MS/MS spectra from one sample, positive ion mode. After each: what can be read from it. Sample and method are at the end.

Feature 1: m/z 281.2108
**big peaks [> 50 %]** 115.039 [C5H7O3+]
**mid-size peaks [15–50 %]** 281.211 [precursor]	193.122 [C12H17O2+ loss of C5H12O]	179.107 [C11H15O2+]	151.112 [C10H15O+]	133.101 [C10H13+]
**small peaks [≤ 15 %]** 263.143	249.185	225.148 [C13H21O3+ loss of C4H8]	221.190 [C15H25O+ loss of C2H4O2]	211.133 [C12H19O3+ loss of C5H10]	207.174	207.138 [C13H19O2+ loss of C4H10O]	175.112	175.075	165.127	161.096	147.117 [C11H15+]	137.096 [C9H13O+]	123.117	121.101	119.086 [C9H11+]	109.101	107.086	105.070	95.086	87.045 [C4H7O2+]	85.029	83.086 [C6H11+]
Assignment: Ion formula C17H29O3+; adduct and structure open. Retention time: 615 s.

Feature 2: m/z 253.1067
**big peaks [> 50 %]** 207.102 [C12H15O3+ loss of CH2O2]
**mid-size peaks [15–50 %]** 221.117	197.117 [C11H17O3+ loss of C2O2]	193.159	193.122	179.107 [C11H15O2+ loss of C2H2O3]	165.055 [C9H9O3+ loss of C4H8O2]	161.096 [C11H13O+ loss of C2H4O4]	153.055 [C8H9O3+]	151.039 [C8H7O3+]	133.101 [C10H13+]	95.086 [C7H11+]
**small peaks [≤ 15 %]** 235.169	221.150	189.091 [C12H13O2+ loss of CH2O2 + H2O]	177.128	175.112 [C12H15O+ loss of CH2O4]	147.117 [C11H15+]	147.081 [C10H11O+]	143.086 [C11H11+]	141.055 [C7H9O3+]	137.096 [C9H13O+]	137.060 [C8H9O2+]	135.117 [C10H15+]	123.117 [C9H15+]	123.081 [C8H11O+]	121.101 [C9H13+]	119.086 [C9H11+]	115.039 [C5H7O3+]	109.102 [C8H13+]	107.086 [C8H11+]	105.070 [C8H9+]	93.070 [C7H9+]	85.029 [C4H5O2+]	83.086 [C6H11+]	81.070 [C6H9+]
Assignment: C13H17O5+; most likely C13H16O5 as [M+H]+. No structure assigned. Retention time: 616 s.

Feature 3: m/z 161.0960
**big peaks [> 50 %]** 161.096 [precursor]
**mid-size peaks [15–50 %]** 133.101 [C10H13+ loss of CO]	105.070 [C8H9+ loss of C3H4O]
**small peaks [≤ 15 %]** 146.073 [C10H10O+•]	145.065 [C10H9O+ loss of CH4]	143.086 [C11H11+ loss of H2O]	133.065	131.086 [C10H11+ loss of CH2O]	131.049 [C9H7O+ loss of C2H6]	128.062	121.065 [C8H9O+ loss of C3H4]	119.086 [C9H11+ loss of C2H2O]	118.078	117.070 [C9H9+ loss of C2H4O]	115.054 [C9H7+ loss of C2H6O]	107.050 [C7H7O+ loss of C4H6]	103.055 [C8H7+ loss of C3H6O]	95.050 [C6H7O+ loss of C5H6]	93.070 [C7H9+ loss of C4H4O]	91.055 [C7H7+ loss of C4H6O]	79.055 [C6H7+ loss of C5H6O]
Assignment: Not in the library, but it fragments like 4-Phenyl-3-buten-2-one (CC(=O)C=Cc1ccccc1) offset by +14.0157 = +CH2. Ion C11H13O+, neutral C11H12O. Reads as one more CH2 (methylated form or homolog). The link is tentative. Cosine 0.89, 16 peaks. Retention time: 620 s.

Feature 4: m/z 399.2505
**big peaks [> 50 %]** 199.073 [C6H16O5P+]
**mid-size peaks [15–50 %]** 299.162 [C12H28O6P+ (piece *OP(=O)(OCCOCCCC)OCCOCCCC)]	143.010 [C2H8O5P+]	101.096 [C6H13O+ (piece *CCOCCCC)]	98.985 [H4O4P+]	83.086 [C6H11+]
**small peaks [≤ 15 %]** 399.252 [precursor]	243.099 [C8H20O6P+]	225.089 [C8H18O5P+]	125.000 [C2H6O4P+]
Assignment: Putatively Tri(butoxyethyl)phosphate (C18H39O7P, [M+H]+): CCCCOCCOP(=O)(OCCOCCCC)OCCOCCCC. Belongs to Organic acids and derivatives > Organic phosphoric acids and derivatives. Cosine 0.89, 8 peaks. Retention time: 624 s.

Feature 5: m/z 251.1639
**big peaks [> 50 %]** 251.164 [precursor]	209.154 [C13H21O2+ loss of C2H2O]
**mid-size peaks [15–50 %]** 233.154 [C15H21O2+ loss of H2O]	205.159 [C14H21O+ loss of CH2O2]	193.122 [C12H17O2+ loss of C3H6O]	191.143 [C13H19O+ loss of C2H4O2]	153.091 [C9H13O2+ loss of C6H10O]
**small peaks [≤ 15 %]** 210.157	195.102 [C11H15O3+ loss of C4H8]	187.148 [C14H19+ loss of CH2O2 + H2O]	177.091 [C11H13O2+ loss of C4H10O]	175.112 [C12H15O+ loss of C3H8O2]	173.132 [C13H17+ loss of C2H6O3]	167.143	163.148 [C12H19+ loss of C3H4O3]	149.133	149.096 [C10H13O+]	147.117 [C11H15+]	145.101	139.076	137.060 [C8H9O2+]	135.117	135.081 [C9H11O+]	133.101 [C10H13+]	131.086	125.096 [C8H13O+]	123.081	121.101 [C9H13+]	119.086	111.081 [C7H11O+]	109.102	107.086 [C8H11+]	105.070	95.086	95.050 [C6H7O+]	93.070 [C7H9+]
Assignment: C15H23O3+; most likely C15H22O3 as [M+H]+. No structure assigned. Retention time: 615 s.

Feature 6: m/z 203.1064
**big peaks [> 50 %]** 161.096 [C11H13O+ loss of C2H2O]
**mid-size peaks [15–50 %]** 203.107 [precursor]	175.112 [C12H15O+ loss of CO]
**small peaks [≤ 15 %]** 147.080	133.101 [C10H13+ loss of C3H2O2]	105.070 [C8H9+ loss of C5H6O2]
Assignment: Ion formula C13H15O2+; adduct and structure open. Retention time: 620 s.

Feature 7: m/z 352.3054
**big peaks [> 50 %]** 185.154 [C11H21O2+]	155.143 [C10H19O+]
**mid-size peaks [15–50 %]** 335.279	195.123 [C8H19O5+]	133.086	123.117 [C9H15+]	89.060	83.086 [C6H11+]	81.071 [C6H9+]
**small peaks [≤ 15 %]** 335.224	317.211	303.194	289.216	275.201	229.216	215.164	203.164	183.138	177.112	173.154 [C10H21O2+]	149.024	145.101	125.133	121.101	119.086	113.096 [C7H13O+]	103.039 [C4H7O3+]	99.081 [C6H11O+]	97.102	95.086 [C7H11+]	85.102 [C6H13+]	85.065
Assignment: C18H42NO5+; most likely C18H38O5 as [M+NH4]+. No structure assigned. Class: Organooxygen compounds. Retention time: 622 s.
Possible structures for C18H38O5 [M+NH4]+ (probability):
- 2-[2-[2-(2-decoxyethoxy)ethoxy]ethoxy]ethanol, CCCCCCCCCCOCCOCCOCCOCCO, p=10%
- something else, p=90%

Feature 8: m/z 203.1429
**big peaks [> 50 %]** 203.143 [precursor]
**mid-size peaks [15–50 %]** 185.132 [C14H17+ loss of H2O]	161.096 [C11H13O+ loss of C3H6]
**small peaks [≤ 15 %]** 175.112 [C12H15O+ loss of C2H4]	170.109 [C13H14+•]	161.132 [C12H17+ loss of C2H2O]	160.088	159.117	157.101 [C12H13+ loss of C2H6O]	156.093	155.085	147.081	146.073	145.101	143.086	142.078	133.101 [C10H13+ loss of C4H6O]	119.086 [C9H11+ loss of C5H8O]	105.070 [C8H9+ loss of C6H10O]
Assignment: Ion formula C14H19O+; adduct and structure open. Retention time: 622 s.

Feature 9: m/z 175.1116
**big peaks [> 50 %]** 175.112 [precursor]
**mid-size peaks [15–50 %]** 160.088 [C11H12O+•]
**small peaks [≤ 15 %]** 173.096	159.081	157.101 [C12H13+ loss of H2O]	151.939	147.117 [C11H15+ loss of CO]	147.080 [C10H11O+ loss of C2H4]	146.073 [C10H10O+•]	145.101 [C11H13+ loss of CH2O]	145.065 [C10H9O+ loss of C2H6]	142.078 [C11H10+•]	141.070 [C11H9+ loss of CH6O]	135.080 [C9H11O+ loss of C3H4]	133.928	133.101 [C10H13+ loss of C2H2O]	133.065 [C9H9O+ loss of C3H6]	131.086 [C10H11+ loss of C2H4O]	129.070 [C10H9+ loss of C2H6O]	128.063	121.065 [C8H9O+ loss of C4H6]	119.086 [C9H11+ loss of C3H4O]	117.070	115.054 [C9H7+ loss of C3H8O]	107.086 [C8H11+ loss of C4H4O]	107.049	105.070 [C8H9+ loss of C4H6O]	91.055 [C7H7+ loss of C5H8O]
Assignment: Ion formula C12H15O+; adduct and structure open. Retention time: 622 s.

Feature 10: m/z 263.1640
**big peaks [> 50 %]** 263.165 [precursor]
**small peaks [≤ 15 %]** 245.190	245.154 [C16H21O2+ loss of H2O]	235.169 [C15H23O2+ loss of CO]	235.112	231.138 [C15H19O2+ loss of CH4O]	222.120	207.101 [C12H15O3+ loss of C4H8]	203.143 [C14H19O+ loss of C2H4O2]	203.107 [C13H15O2+ loss of C3H8O]	189.127 [C13H17O+ loss of C3H6O2]	189.091 [C12H13O2+ loss of C4H10O]	179.107 [C11H15O2+ loss of C5H8O]	175.148 [C13H19+ loss of C3H4O3]	175.112 [C12H15O+ loss of C4H8O2]	171.117 [C13H15+ loss of C3H8O3]	161.133 [C12H17+]	161.096 [C11H13O+]	159.117 [C12H15+]	157.102 [C12H13+]	149.096 [C10H13O+]	147.117 [C11H15+]	147.081 [C10H11O+]	143.085 [C11H11+]	135.117 [C10H15+]	135.081 [C9H11O+]	133.101 [C10H13+]	123.081 [C8H11O+]	121.102 [C9H13+]	119.086 [C9H11+]	109.102 [C8H13+]	107.086 [C8H11+]	105.070 [C8H9+]	95.086 [C7H11+]	93.070 [C7H9+]	81.071 [C6H9+]
Assignment: Ion formula C16H23O3+; adduct and structure open. Retention time: 610 s.

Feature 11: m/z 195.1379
**big peaks [> 50 %]** 195.138 [precursor]	139.112 [C9H15O+ loss of C3H4O]	111.081 [C7H11O+ loss of C5H8O]
**mid-size peaks [15–50 %]** 167.070	139.075 [C8H11O2+ loss of C4H8]	135.117 [C10H15+ loss of C2H4O2]	127.075 [C7H11O2+ loss of C5H8]	125.096 [C8H13O+ loss of C4H6O]	121.101 [C9H13+ loss of C3H6O2]	107.086 [C8H11+ loss of C4H8O2]	97.065 [C6H9O+ loss of C6H10O]	95.086 [C7H11+]	95.050 [C6H7O+]	93.070 [C7H9+]	89.060	83.050 [C5H7O+]	81.070 [C6H9+]
**small peaks [≤ 15 %]** 177.164	177.128 [C12H17O+ loss of H2O]	177.091	167.143 [C11H19O+ loss of CO]	167.086	163.039	153.127 [C10H17O+ loss of C2H2O]	153.091 [C9H13O2+ loss of C3H6]	149.133 [C11H17+ loss of CH2O2]	149.096 [C10H13O+ loss of C2H6O]	137.096 [C9H13O+ loss of C3H6O]	135.081 [C9H11O+ loss of C3H8O]	133.086	123.117 [C9H15+ loss of C3H4O2]	123.081 [C8H11O+ loss of C4H8O]	121.065 [C8H9O+ loss of C4H10O]	109.101 [C8H13+ loss of C4H6O2]	83.086 [C6H11+]	79.055 [C6H7+]
Assignment: Ion formula C12H19O2+; adduct and structure open. Retention time: 613 s.

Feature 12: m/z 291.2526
**big peaks [> 50 %]** 89.060
**mid-size peaks [15–50 %]** 151.097 [C6H15O4+]	133.086	85.102 [C6H13+]
**small peaks [≤ 15 %]** 107.071 [C4H11O3+]
Assignment: Ion formula C16H35O4+; adduct and structure open. Class: Organooxygen compounds. Retention time: 621 s.

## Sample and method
Source given for the study: environmental samples
Acquired on: Q Exactive
Preparation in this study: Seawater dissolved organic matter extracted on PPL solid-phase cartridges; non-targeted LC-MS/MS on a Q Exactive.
Extract: PPL solid-phase extraction
Setting: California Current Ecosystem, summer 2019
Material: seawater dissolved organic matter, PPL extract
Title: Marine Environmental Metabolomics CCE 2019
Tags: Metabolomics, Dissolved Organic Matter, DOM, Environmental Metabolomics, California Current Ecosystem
